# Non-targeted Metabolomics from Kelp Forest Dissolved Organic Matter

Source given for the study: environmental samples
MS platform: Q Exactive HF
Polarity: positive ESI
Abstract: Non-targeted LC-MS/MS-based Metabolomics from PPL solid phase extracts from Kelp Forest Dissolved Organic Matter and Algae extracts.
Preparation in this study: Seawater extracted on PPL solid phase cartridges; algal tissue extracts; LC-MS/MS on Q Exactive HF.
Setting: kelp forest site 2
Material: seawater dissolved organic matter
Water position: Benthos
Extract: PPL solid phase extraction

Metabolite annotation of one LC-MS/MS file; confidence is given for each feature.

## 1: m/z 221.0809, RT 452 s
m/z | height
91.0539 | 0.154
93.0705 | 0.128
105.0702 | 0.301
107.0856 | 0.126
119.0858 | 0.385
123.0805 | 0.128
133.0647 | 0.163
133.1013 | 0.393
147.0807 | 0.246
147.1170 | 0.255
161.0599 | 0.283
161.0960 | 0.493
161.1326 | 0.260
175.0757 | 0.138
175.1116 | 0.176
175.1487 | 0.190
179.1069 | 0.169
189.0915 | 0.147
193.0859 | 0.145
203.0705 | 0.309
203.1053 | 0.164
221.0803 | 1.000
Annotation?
Composition C12H13O4+; not identified further. Confidence 1.00.
Peak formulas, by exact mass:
- m/z 221.0803 C12H13O4+ (precursor)
- m/z 203.0705 C12H11O3+
- m/z 193.0859 C11H13O3+
- m/z 175.0757 C11H11O2+
- m/z 161.0599 C10H9O2+
- m/z 147.0807 C10H11O+
- m/z 133.1013 C10H13+
- m/z 133.0647 C9H9O+
- m/z 123.0805 C8H11O+
- m/z 119.0858 C9H11+
- m/z 107.0856 C8H11+
- m/z 105.0702 C8H9+
- m/z 93.0705 C7H9+
- m/z 91.0539 C7H7+

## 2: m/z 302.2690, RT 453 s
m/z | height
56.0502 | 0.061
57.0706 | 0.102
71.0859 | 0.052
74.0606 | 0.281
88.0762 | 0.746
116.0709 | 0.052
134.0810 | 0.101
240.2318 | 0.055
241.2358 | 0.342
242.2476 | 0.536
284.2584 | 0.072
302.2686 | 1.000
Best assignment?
Composition C17H36NO3+; not identified further. Class: Carboxylic acids and derivatives. Confidence 1.00.
Peak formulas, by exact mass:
- m/z 302.2686 C17H36NO3+ (precursor)
- m/z 284.2584 C17H34NO2+
- m/z 242.2476 C15H32NO+
- m/z 240.2318 C15H30NO+
- m/z 134.0810 C5H12NO3+
- m/z 116.0709 C5H10NO2+
- m/z 88.0762 C4H10NO+
- m/z 74.0606 C3H8NO+
- m/z 71.0859 C5H11+
- m/z 57.0706 C4H9+
- m/z 56.0502 C3H6N+

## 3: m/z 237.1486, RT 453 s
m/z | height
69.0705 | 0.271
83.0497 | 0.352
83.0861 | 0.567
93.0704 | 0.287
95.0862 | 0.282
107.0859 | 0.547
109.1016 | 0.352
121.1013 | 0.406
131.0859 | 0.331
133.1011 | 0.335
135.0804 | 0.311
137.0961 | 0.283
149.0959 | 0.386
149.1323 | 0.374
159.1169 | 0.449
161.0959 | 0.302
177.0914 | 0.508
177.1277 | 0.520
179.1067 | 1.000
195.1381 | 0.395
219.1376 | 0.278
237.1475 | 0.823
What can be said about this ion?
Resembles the [M+H-H2O]+ spectrum of Walleminone (C=C1CC(O)C(O)C(C)C(=O)CC2C1CC2(C)C, m/z 235.1693); the precursor differs by +O -CH2. 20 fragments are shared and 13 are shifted. Ion formula C14H21O3+. Treat the relationship as a lead only.
Peak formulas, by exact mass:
- m/z 237.1475 C14H21O3+ (precursor)
- m/z 219.1376 C14H19O2+
- m/z 179.1067 C11H15O2+
- m/z 177.1277 C12H17O+
- m/z 177.0914 C11H13O2+
- m/z 161.0959 C11H13O+
- m/z 159.1169 C12H15+
- m/z 149.0959 C10H13O+
- m/z 137.0961 C9H13O+
- m/z 135.0804 C9H11O+
- m/z 133.1011 C10H13+
- m/z 131.0859 C10H11+
- m/z 121.1013 C9H13+
- m/z 109.1016 C8H13+
- m/z 107.0859 C8H11+
- m/z 95.0862 C7H11+
- m/z 93.0704 C7H9+
- m/z 83.0861 C6H11+
- m/z 83.0497 C5H7O+
- m/z 69.0705 C5H9+

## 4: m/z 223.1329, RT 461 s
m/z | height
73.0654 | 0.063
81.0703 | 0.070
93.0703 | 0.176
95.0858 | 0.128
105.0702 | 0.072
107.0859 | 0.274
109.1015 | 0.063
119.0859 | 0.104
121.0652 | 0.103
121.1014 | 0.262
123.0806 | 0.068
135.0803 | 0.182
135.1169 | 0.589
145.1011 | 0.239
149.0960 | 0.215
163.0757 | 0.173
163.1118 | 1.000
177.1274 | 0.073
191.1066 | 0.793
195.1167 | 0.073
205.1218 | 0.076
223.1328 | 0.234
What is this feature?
Level 3: related to the [M+H]+ ion of 2-Methyl-3-methoxy-4-phenylbutyric acid, COC(Cc1ccccc1)C(C)C(=O)O, with +CH2 (+14.0157 Da). (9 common, 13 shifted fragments) That gives C13H18O3 ([M+H]+). The link is tentative.
Peak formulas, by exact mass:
- m/z 223.1328 C13H19O3+ (precursor)
- m/z 191.1066 C12H15O2+
- m/z 177.1274 C12H17O+
- m/z 163.1118 C11H15O+
- m/z 163.0757 C10H11O2+
- m/z 149.0960 C10H13O+
- m/z 145.1011 C11H13+
- m/z 135.1169 C10H15+
- m/z 121.1014 C9H13+
- m/z 121.0652 C8H9O+
- m/z 119.0859 C9H11+
- m/z 107.0859 C8H11+
- m/z 105.0702 C8H9+
- m/z 95.0858 C7H11+
- m/z 93.0703 C7H9+
- m/z 81.0703 C6H9+

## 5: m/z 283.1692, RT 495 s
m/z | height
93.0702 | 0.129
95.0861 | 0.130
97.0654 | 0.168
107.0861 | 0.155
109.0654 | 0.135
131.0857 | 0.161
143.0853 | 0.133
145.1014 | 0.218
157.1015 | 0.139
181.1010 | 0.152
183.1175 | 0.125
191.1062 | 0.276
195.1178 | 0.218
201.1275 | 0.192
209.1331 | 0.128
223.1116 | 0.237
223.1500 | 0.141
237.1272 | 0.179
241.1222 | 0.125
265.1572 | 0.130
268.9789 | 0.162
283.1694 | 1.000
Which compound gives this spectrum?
Composition C19H23O2+; not identified further. Confidence 1.00.
Peak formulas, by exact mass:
- m/z 283.1694 C19H23O2+ (precursor)
- m/z 241.1222 C16H17O2+
- m/z 237.1272 C17H17O+
- m/z 223.1116 C16H15O+
- m/z 209.1331 C16H17+
- m/z 201.1275 C14H17O+
- m/z 195.1178 C15H15+
- m/z 191.1062 C12H15O2+
- m/z 183.1175 C14H15+
- m/z 181.1010 C14H13+
- m/z 157.1015 C12H13+
- m/z 145.1014 C11H13+
- m/z 143.0853 C11H11+
- m/z 131.0857 C10H11+
- m/z 109.0654 C7H9O+
- m/z 107.0861 C8H11+
- m/z 97.0654 C6H9O+
- m/z 95.0861 C7H11+
- m/z 93.0702 C7H9+

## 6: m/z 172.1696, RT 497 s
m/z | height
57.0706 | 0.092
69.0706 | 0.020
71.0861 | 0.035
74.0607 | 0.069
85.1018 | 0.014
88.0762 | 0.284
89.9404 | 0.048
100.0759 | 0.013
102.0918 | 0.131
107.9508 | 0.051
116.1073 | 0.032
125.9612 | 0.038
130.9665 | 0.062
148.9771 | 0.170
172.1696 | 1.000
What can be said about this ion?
Likely formula C10H21NO ([M+H]+, ion C10H22NO+). Confidence 0.99.
Candidates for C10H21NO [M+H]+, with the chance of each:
- 0.42 Decanamide, CCCCCCCCCC(N)=O
- 0.58 not listed
Peak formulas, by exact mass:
- m/z 172.1696 C10H22NO+ (precursor)
- m/z 116.1073 C6H14NO+
- m/z 102.0918 C5H12NO+
- m/z 100.0759 C5H10NO+
- m/z 88.0762 C4H10NO+
- m/z 85.1018 C6H13+
- m/z 74.0607 C3H8NO+
- m/z 71.0861 C5H11+
- m/z 69.0706 C5H9+
- m/z 57.0706 C4H9+

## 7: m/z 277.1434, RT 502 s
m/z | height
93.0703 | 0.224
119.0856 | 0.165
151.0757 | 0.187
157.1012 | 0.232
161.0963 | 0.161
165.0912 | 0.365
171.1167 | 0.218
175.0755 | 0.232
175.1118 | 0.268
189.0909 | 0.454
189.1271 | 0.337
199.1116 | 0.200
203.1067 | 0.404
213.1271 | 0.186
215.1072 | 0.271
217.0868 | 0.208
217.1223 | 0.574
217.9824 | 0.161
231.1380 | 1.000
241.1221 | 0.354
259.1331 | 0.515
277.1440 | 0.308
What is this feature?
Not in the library, but it fragments like Terrecyclic Acid (C=C1C(=O)CC2C3CCC(C(=O)O)C12CC3(C)C) offset by +27.9949 = +CO. 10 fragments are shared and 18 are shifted. Ion C16H21O4+, neutral C16H20O4. The formula is firmer than the structure.
Peak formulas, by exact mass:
- m/z 277.1440 C16H21O4+ (precursor)
- m/z 259.1331 C16H19O3+
- m/z 241.1221 C16H17O2+
- m/z 231.1380 C15H19O2+
- m/z 217.1223 C14H17O2+
- m/z 213.1271 C15H17O+
- m/z 203.1067 C13H15O2+
- m/z 199.1116 C14H15O+
- m/z 189.1271 C13H17O+
- m/z 189.0909 C12H13O2+
- m/z 175.1118 C12H15O+
- m/z 175.0755 C11H11O2+
- m/z 171.1167 C13H15+
- m/z 165.0912 C10H13O2+
- m/z 161.0963 C11H13O+
- m/z 157.1012 C12H13+
- m/z 151.0757 C9H11O2+
- m/z 119.0856 C9H11+
- m/z 93.0703 C7H9+

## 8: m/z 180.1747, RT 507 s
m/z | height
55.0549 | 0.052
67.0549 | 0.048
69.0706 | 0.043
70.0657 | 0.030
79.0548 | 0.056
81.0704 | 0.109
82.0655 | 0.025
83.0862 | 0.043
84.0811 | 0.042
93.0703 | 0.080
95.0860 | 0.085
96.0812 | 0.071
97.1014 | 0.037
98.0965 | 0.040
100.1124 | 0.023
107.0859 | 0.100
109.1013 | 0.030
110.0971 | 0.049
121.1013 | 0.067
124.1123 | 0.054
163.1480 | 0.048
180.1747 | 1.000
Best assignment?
Composition C12H22N+; not identified further. Possibly formed in the source. Confidence 1.00.
Peak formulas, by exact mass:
- m/z 180.1747 C12H22N+ (precursor)
- m/z 163.1480 C12H19+
- m/z 124.1123 C8H14N+
- m/z 121.1013 C9H13+
- m/z 110.0971 C7H12N+
- m/z 109.1013 C8H13+
- m/z 107.0859 C8H11+
- m/z 100.1124 C6H14N+
- m/z 98.0965 C6H12N+
- m/z 97.1014 C7H13+
- m/z 96.0812 C6H10N+
- m/z 95.0860 C7H11+
- m/z 93.0703 C7H9+
- m/z 84.0811 C5H10N+
- m/z 83.0862 C6H11+
- m/z 82.0655 C5H8N+
- m/z 81.0704 C6H9+
- m/z 79.0548 C6H7+
- m/z 70.0657 C4H8N+
- m/z 69.0706 C5H9+
- m/z 67.0549 C5H7+
- m/z 55.0549 C4H7+

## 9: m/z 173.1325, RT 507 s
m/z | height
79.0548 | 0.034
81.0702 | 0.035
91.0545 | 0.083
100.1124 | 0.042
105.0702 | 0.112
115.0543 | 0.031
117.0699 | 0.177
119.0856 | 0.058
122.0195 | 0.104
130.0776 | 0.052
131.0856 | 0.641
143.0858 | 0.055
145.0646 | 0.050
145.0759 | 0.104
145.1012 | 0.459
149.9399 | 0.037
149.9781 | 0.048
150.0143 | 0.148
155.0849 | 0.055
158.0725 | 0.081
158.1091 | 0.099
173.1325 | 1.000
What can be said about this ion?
Composition C13H17+; not identified further. Confidence 1.00.
Peak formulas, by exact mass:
- m/z 173.1325 C13H17+ (precursor)
- m/z 158.1091 C12H14+•
- m/z 145.1012 C11H13+
- m/z 143.0858 C11H11+
- m/z 131.0856 C10H11+
- m/z 119.0856 C9H11+
- m/z 117.0699 C9H9+
- m/z 115.0543 C9H7+
- m/z 105.0702 C8H9+
- m/z 91.0545 C7H7+
- m/z 81.0702 C6H9+
- m/z 79.0548 C6H7+

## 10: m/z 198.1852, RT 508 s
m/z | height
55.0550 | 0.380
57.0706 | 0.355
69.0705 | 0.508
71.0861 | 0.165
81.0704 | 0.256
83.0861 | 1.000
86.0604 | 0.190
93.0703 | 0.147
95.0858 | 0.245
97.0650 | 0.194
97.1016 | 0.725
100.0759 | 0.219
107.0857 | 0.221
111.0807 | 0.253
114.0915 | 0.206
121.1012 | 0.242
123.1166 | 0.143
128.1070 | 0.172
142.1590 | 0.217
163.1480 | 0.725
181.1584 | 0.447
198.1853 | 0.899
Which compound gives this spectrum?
Composition C12H24NO+; not identified further. Confidence 1.00.
Peak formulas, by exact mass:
- m/z 198.1853 C12H24NO+ (precursor)
- m/z 181.1584 C12H21O+
- m/z 163.1480 C12H19+
- m/z 142.1590 C9H20N+
- m/z 128.1070 C7H14NO+
- m/z 123.1166 C9H15+
- m/z 121.1012 C9H13+
- m/z 114.0915 C6H12NO+
- m/z 111.0807 C7H11O+
- m/z 107.0857 C8H11+
- m/z 100.0759 C5H10NO+
- m/z 97.1016 C7H13+
- m/z 97.0650 C6H9O+
- m/z 95.0858 C7H11+
- m/z 93.0703 C7H9+
- m/z 86.0604 C4H8NO+
- m/z 83.0861 C6H11+
- m/z 81.0704 C6H9+
- m/z 71.0861 C5H11+
- m/z 69.0705 C5H9+
- m/z 57.0706 C4H9+
- m/z 55.0550 C4H7+

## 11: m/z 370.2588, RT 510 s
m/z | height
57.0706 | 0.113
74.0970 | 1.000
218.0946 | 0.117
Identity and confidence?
Composition C20H36NO5+; not identified further. Confidence 0.98.
Peak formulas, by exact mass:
- m/z 74.0970 C4H12N+
- m/z 57.0706 C4H9+

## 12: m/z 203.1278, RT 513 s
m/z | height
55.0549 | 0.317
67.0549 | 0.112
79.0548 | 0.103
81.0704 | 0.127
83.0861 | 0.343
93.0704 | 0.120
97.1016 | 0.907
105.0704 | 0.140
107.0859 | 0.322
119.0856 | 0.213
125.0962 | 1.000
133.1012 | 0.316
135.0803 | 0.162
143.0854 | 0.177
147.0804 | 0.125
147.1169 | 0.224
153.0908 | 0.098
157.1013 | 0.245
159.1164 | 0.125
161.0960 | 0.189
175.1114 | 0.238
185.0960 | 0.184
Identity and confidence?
Composition C10H19O4+; not identified further. Confidence 1.00.
Peak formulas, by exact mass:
- m/z 153.0908 C9H13O2+
- m/z 135.0803 C9H11O+
- m/z 125.0962 C8H13O+
- m/z 119.0856 C9H11+
- m/z 107.0859 C8H11+
- m/z 105.0704 C8H9+
- m/z 97.1016 C7H13+
- m/z 93.0704 C7H9+
- m/z 83.0861 C6H11+
- m/z 81.0704 C6H9+
- m/z 79.0548 C6H7+
- m/z 67.0549 C5H7+
- m/z 55.0549 C4H7+

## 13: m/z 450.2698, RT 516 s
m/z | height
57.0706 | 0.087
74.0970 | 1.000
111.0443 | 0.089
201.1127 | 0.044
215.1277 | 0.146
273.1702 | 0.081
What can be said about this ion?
Composition C21H40NO9+; not identified further. Confidence 0.92.
Peak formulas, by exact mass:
- m/z 273.1702 C14H25O5+
- m/z 215.1277 C11H19O4+
- m/z 201.1127 C10H17O4+
- m/z 111.0443 C6H7O2+
- m/z 57.0706 C4H9+

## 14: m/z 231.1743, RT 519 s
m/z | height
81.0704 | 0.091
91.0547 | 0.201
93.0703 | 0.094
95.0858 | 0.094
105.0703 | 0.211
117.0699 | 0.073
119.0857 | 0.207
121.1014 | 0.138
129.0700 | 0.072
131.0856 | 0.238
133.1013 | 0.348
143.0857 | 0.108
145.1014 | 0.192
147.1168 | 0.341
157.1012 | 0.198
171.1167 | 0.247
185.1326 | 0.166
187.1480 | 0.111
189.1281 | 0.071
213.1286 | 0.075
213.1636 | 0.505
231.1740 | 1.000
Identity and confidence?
Composition C16H23O+; not identified further. Confidence 1.00.
Peak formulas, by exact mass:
- m/z 231.1740 C16H23O+ (precursor)
- m/z 213.1636 C16H21+
- m/z 189.1281 C13H17O+
- m/z 187.1480 C14H19+
- m/z 185.1326 C14H17+
- m/z 171.1167 C13H15+
- m/z 157.1012 C12H13+
- m/z 147.1168 C11H15+
- m/z 145.1014 C11H13+
- m/z 143.0857 C11H11+
- m/z 133.1013 C10H13+
- m/z 131.0856 C10H11+
- m/z 129.0700 C10H9+
- m/z 121.1014 C9H13+
- m/z 119.0857 C9H11+
- m/z 117.0699 C9H9+
- m/z 105.0703 C8H9+
- m/z 95.0858 C7H11+
- m/z 93.0703 C7H9+
- m/z 91.0547 C7H7+
- m/z 81.0704 C6H9+

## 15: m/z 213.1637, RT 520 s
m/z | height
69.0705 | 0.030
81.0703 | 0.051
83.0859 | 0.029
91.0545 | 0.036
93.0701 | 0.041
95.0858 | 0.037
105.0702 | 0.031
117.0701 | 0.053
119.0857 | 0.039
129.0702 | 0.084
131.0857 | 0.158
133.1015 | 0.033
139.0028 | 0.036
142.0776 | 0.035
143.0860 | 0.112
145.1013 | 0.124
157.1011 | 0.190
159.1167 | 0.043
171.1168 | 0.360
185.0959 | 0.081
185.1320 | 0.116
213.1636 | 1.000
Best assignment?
Composition C16H21+; not identified further. Confidence 1.00.
Peak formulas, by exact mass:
- m/z 213.1636 C16H21+ (precursor)
- m/z 185.1320 C14H17+
- m/z 171.1168 C13H15+
- m/z 159.1167 C12H15+
- m/z 157.1011 C12H13+
- m/z 145.1013 C11H13+
- m/z 143.0860 C11H11+
- m/z 133.1015 C10H13+
- m/z 131.0857 C10H11+
- m/z 129.0702 C10H9+
- m/z 119.0857 C9H11+
- m/z 117.0701 C9H9+
- m/z 105.0702 C8H9+
- m/z 95.0858 C7H11+
- m/z 93.0701 C7H9+
- m/z 91.0545 C7H7+
- m/z 83.0859 C6H11+
- m/z 81.0703 C6H9+
- m/z 69.0705 C5H9+

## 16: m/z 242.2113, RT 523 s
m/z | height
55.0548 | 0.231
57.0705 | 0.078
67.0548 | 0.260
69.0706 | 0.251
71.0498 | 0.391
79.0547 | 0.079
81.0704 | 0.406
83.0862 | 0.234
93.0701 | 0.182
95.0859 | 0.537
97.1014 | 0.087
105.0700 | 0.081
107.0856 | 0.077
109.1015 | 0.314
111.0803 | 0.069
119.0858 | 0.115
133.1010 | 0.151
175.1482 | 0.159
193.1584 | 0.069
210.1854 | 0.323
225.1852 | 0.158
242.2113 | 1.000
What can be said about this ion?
Composition C14H28NO2+; not identified further. Confidence 1.00.
Peak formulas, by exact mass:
- m/z 242.2113 C14H28NO2+ (precursor)
- m/z 225.1852 C14H25O2+
- m/z 210.1854 C13H24NO+
- m/z 193.1584 C13H21O+
- m/z 175.1482 C13H19+
- m/z 133.1010 C10H13+
- m/z 119.0858 C9H11+
- m/z 111.0803 C7H11O+
- m/z 109.1015 C8H13+
- m/z 107.0856 C8H11+
- m/z 105.0700 C8H9+
- m/z 97.1014 C7H13+
- m/z 95.0859 C7H11+
- m/z 93.0701 C7H9+
- m/z 83.0862 C6H11+
- m/z 81.0704 C6H9+
- m/z 79.0547 C6H7+
- m/z 71.0498 C4H7O+
- m/z 69.0706 C5H9+
- m/z 67.0548 C5H7+
- m/z 57.0705 C4H9+
- m/z 55.0548 C4H7+

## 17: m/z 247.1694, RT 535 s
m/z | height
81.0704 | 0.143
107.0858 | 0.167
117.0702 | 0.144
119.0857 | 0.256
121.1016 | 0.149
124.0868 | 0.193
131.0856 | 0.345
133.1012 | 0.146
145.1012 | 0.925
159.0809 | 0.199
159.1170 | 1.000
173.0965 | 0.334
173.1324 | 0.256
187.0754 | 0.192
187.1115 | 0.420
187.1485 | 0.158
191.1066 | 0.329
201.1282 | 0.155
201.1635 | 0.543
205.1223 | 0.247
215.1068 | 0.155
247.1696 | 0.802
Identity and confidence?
Composition C16H23O2+; not identified further. Confidence 1.00.
Peak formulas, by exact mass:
- m/z 247.1696 C16H23O2+ (precursor)
- m/z 205.1223 C13H17O2+
- m/z 201.1635 C15H21+
- m/z 201.1282 C14H17O+
- m/z 191.1066 C12H15O2+
- m/z 187.1485 C14H19+
- m/z 187.1115 C13H15O+
- m/z 173.1324 C13H17+
- m/z 173.0965 C12H13O+
- m/z 159.1170 C12H15+
- m/z 159.0809 C11H11O+
- m/z 145.1012 C11H13+
- m/z 133.1012 C10H13+
- m/z 131.0856 C10H11+
- m/z 121.1016 C9H13+
- m/z 119.0857 C9H11+
- m/z 117.0702 C9H9+
- m/z 107.0858 C8H11+
- m/z 81.0704 C6H9+

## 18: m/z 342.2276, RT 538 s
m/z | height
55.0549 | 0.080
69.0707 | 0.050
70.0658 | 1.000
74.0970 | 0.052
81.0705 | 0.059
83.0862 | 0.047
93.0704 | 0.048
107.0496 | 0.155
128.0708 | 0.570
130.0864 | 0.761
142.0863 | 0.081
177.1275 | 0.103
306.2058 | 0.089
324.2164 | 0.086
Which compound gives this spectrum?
Likely formula C18H31NO5 ([M+H]+, ion C18H32NO5+). Confidence 0.82.
Peak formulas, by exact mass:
- m/z 177.1275 C12H17O+
- m/z 142.0863 C7H12NO2+
- m/z 130.0864 C6H12NO2+
- m/z 128.0708 C6H10NO2+
- m/z 107.0496 C7H7O+
- m/z 93.0704 C7H9+
- m/z 83.0862 C6H11+
- m/z 81.0705 C6H9+
- m/z 74.0970 C4H12N+
- m/z 70.0658 C4H8N+
- m/z 69.0707 C5H9+
- m/z 55.0549 C4H7+

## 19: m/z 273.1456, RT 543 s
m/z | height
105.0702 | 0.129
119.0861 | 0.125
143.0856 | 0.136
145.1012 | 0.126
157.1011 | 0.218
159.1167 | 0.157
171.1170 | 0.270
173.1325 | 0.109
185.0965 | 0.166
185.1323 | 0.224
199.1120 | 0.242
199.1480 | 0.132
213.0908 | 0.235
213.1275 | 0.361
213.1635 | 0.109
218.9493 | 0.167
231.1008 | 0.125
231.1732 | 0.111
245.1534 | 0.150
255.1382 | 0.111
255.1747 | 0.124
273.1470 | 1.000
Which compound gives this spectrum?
Likely formula C15H22O3 ([M+Na]+, ion C15H22NaO3+). Confidence 0.92.
Peak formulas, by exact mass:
- m/z 273.1470 C15H22NaO3+ (precursor)
- m/z 213.1275 C15H17O+
- m/z 199.1480 C15H19+
- m/z 199.1120 C14H15O+
- m/z 185.1323 C14H17+
- m/z 185.0965 C13H13O+
- m/z 173.1325 C13H17+
- m/z 171.1170 C13H15+
- m/z 159.1167 C12H15+
- m/z 157.1011 C12H13+
- m/z 145.1012 C11H13+
- m/z 143.0856 C11H11+
- m/z 119.0861 C9H11+
- m/z 105.0702 C8H9+

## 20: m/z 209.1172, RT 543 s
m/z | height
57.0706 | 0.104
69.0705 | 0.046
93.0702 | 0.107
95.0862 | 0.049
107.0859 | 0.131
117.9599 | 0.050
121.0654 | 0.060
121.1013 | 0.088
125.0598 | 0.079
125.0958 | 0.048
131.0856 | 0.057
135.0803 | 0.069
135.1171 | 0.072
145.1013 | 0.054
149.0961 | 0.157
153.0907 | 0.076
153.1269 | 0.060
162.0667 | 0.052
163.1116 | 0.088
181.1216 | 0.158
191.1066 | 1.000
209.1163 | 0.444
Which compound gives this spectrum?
Composition C12H17O3+; not identified further. Confidence 0.99.
Peak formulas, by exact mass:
- m/z 209.1163 C12H17O3+ (precursor)
- m/z 191.1066 C12H15O2+
- m/z 163.1116 C11H15O+
- m/z 153.1269 C10H17O+
- m/z 153.0907 C9H13O2+
- m/z 149.0961 C10H13O+
- m/z 145.1013 C11H13+
- m/z 135.1171 C10H15+
- m/z 135.0803 C9H11O+
- m/z 131.0856 C10H11+
- m/z 125.0958 C8H13O+
- m/z 125.0598 C7H9O2+
- m/z 121.1013 C9H13+
- m/z 121.0654 C8H9O+
- m/z 107.0859 C8H11+
- m/z 95.0862 C7H11+
- m/z 93.0702 C7H9+
- m/z 69.0705 C5H9+
- m/z 57.0706 C4H9+

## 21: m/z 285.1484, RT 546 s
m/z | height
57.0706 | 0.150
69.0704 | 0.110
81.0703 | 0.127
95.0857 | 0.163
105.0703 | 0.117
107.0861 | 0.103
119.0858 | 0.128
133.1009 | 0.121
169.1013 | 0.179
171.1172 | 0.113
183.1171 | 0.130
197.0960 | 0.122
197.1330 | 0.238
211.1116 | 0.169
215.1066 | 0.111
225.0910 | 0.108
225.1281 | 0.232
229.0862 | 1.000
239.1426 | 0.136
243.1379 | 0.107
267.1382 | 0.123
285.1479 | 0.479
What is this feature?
Composition C18H21O3+; not identified further. Confidence 1.00.
Peak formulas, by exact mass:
- m/z 285.1479 C18H21O3+ (precursor)
- m/z 267.1382 C18H19O2+
- m/z 243.1379 C16H19O2+
- m/z 229.0862 C14H13O3+
- m/z 225.1281 C16H17O+
- m/z 225.0910 C15H13O2+
- m/z 215.1066 C14H15O2+
- m/z 211.1116 C15H15O+
- m/z 197.1330 C15H17+
- m/z 197.0960 C14H13O+
- m/z 183.1171 C14H15+
- m/z 171.1172 C13H15+
- m/z 169.1013 C13H13+
- m/z 133.1009 C10H13+
- m/z 119.0858 C9H11+
- m/z 107.0861 C8H11+
- m/z 105.0703 C8H9+
- m/z 95.0857 C7H11+
- m/z 81.0703 C6H9+
- m/z 69.0704 C5H9+
- m/z 57.0706 C4H9+

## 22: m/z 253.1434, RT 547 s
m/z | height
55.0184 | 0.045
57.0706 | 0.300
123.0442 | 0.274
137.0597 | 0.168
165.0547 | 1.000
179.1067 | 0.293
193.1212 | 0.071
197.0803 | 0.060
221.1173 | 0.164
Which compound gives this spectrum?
Likely formula C14H20O4 ([M+H]+, ion C14H21O4+). Confidence 0.94.
Peak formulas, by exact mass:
- m/z 221.1173 C13H17O3+
- m/z 179.1067 C11H15O2+
- m/z 165.0547 C9H9O3+
- m/z 137.0597 C8H9O2+
- m/z 123.0442 C7H7O2+
- m/z 57.0706 C4H9+
- m/z 55.0184 C3H3O+

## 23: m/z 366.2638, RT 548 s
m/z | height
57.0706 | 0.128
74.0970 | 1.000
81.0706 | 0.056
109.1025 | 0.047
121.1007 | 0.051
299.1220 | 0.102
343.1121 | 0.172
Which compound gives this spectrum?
Composition C21H36NO4+; not identified further. Confidence 0.99.
Peak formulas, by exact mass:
- m/z 121.1007 C9H13+
- m/z 81.0706 C6H9+
- m/z 74.0970 C4H12N+
- m/z 57.0706 C4H9+

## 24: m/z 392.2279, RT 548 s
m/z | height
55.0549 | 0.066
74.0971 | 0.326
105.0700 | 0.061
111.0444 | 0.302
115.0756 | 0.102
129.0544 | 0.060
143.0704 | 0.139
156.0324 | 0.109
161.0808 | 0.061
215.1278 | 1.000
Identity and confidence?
Composition C18H34NO8+; not identified further. Confidence 1.00.
Peak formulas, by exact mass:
- m/z 215.1278 C11H19O4+
- m/z 161.0808 C7H13O4+
- m/z 143.0704 C7H11O3+
- m/z 129.0544 C6H9O3+
- m/z 115.0756 C6H11O2+
- m/z 111.0444 C6H7O2+
- m/z 105.0700 C8H9+
- m/z 55.0549 C4H7+

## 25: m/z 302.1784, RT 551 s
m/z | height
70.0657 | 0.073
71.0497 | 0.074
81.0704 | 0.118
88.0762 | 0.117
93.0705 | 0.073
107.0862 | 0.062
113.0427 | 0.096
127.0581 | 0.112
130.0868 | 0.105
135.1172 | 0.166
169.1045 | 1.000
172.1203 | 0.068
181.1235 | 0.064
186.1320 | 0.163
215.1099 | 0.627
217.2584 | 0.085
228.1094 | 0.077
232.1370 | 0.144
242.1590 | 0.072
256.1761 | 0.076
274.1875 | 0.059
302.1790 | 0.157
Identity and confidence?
Likely formula C15H27NO3S ([M+H]+, ion C15H28NO3S+). Confidence 0.93.
Peak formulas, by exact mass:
- m/z 302.1790 C15H28NO3S+ (precursor)
- m/z 232.1370 C11H22NO2S+
- m/z 215.1099 C11H19O2S+
- m/z 186.1320 C10H20NS+
- m/z 181.1235 C11H17O2+
- m/z 169.1045 C10H17S+
- m/z 135.1172 C10H15+
- m/z 130.0868 C6H12NO2+
- m/z 127.0581 C7H11S+
- m/z 113.0427 C6H9S+
- m/z 107.0862 C8H11+
- m/z 93.0705 C7H9+
- m/z 88.0762 C4H10NO+
- m/z 81.0704 C6H9+
- m/z 71.0497 C4H7O+
- m/z 70.0657 C4H8N+
